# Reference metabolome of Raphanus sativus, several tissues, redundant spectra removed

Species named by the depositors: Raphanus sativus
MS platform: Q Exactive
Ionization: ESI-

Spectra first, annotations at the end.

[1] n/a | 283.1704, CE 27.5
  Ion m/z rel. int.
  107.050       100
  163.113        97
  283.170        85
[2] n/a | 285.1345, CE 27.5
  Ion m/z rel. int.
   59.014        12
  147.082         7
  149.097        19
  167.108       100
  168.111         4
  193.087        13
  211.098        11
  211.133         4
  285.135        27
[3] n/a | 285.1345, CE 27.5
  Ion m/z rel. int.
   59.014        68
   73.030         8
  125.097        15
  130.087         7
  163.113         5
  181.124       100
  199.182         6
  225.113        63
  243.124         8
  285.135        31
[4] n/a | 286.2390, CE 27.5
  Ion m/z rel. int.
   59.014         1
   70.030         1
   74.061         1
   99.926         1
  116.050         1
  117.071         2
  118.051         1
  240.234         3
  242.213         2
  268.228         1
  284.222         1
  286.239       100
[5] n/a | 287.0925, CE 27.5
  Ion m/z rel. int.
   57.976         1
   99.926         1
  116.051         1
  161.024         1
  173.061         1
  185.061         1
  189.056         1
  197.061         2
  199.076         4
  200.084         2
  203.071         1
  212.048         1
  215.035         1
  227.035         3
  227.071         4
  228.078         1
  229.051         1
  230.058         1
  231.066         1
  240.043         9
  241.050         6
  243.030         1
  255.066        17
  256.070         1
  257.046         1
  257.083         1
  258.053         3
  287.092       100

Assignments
1 (283.1704): Ion C19H23O2-, likely [M-H]- of C19H24O2; structure open. Class: Benzene and substituted derivatives. (p = 0.99).
Fragment ions: m/z 107.050 C7H7O-; m/z 163.113 C11H15O-; m/z 283.170 C19H23O2- (precursor)
Chance of each structure for C19H24O2 [M-H]-: Cc1ccc(O)c(Cc2cc(C)cc(C(C)(C)C)c2O)c1, p=0.47; none of these, p=0.53
2 (285.1345): Ion formula C14H21O6-; adduct and structure open.
Fragment ions: m/z 59.014 C2H3O2-; m/z 147.082 C10H11O-; m/z 149.097 C10H13O-; m/z 167.108 C10H15O2-; m/z 193.087 C11H13O3-; m/z 211.098 C11H15O4-; m/z 285.135 C14H21O6- (precursor)
3 (285.1345): Ion formula C14H21O6-; adduct and structure open. (p = 1.00).
Fragment ions: m/z 59.014 C2H3O2-; m/z 73.030 C3H5O2-; m/z 125.097 C8H13O-; m/z 163.113 C11H15O-; m/z 181.124 C11H17O2-; m/z 225.113 C12H17O4-; m/z 243.124 C12H19O5-; m/z 285.135 C14H21O6- (precursor)
4 (286.2390): Ion formula C16H32NO3-; adduct and structure open. (p = 1.00).
Fragment ions: m/z 59.014 C2H3O2-; m/z 70.030 C3H4NO-; m/z 74.061 C3H8NO-; m/z 117.071 C9H9-; m/z 118.051 C4H8NO3-; m/z 240.234 C15H30NO-; m/z 242.213 C14H28NO2-; m/z 268.228 C16H30NO2-; m/z 286.239 C16H32NO3- (precursor)
5 (287.0925): Ion formula C16H15O5-; adduct and structure open. (p = 1.00).
Fragment ions: m/z 161.024 C9H5O3-; m/z 173.061 C11H9O2-; m/z 185.061 C12H9O2-; m/z 189.056 C11H9O3-; m/z 197.061 C13H9O2-; m/z 199.076 C13H11O2-; m/z 215.035 C12H7O4-; m/z 227.035 C13H7O4-; m/z 227.071 C14H11O3-; m/z 229.051 C13H9O4-; m/z 240.043 C14H8O4-•; m/z 241.050 C14H9O4-; m/z 243.030 C13H7O5-; m/z 255.066 C15H11O4-; m/z 257.046 C14H9O5-; m/z 257.083 C15H13O4-; m/z 258.053 C14H10O5-•; m/z 287.092 C16H15O5- (precursor)
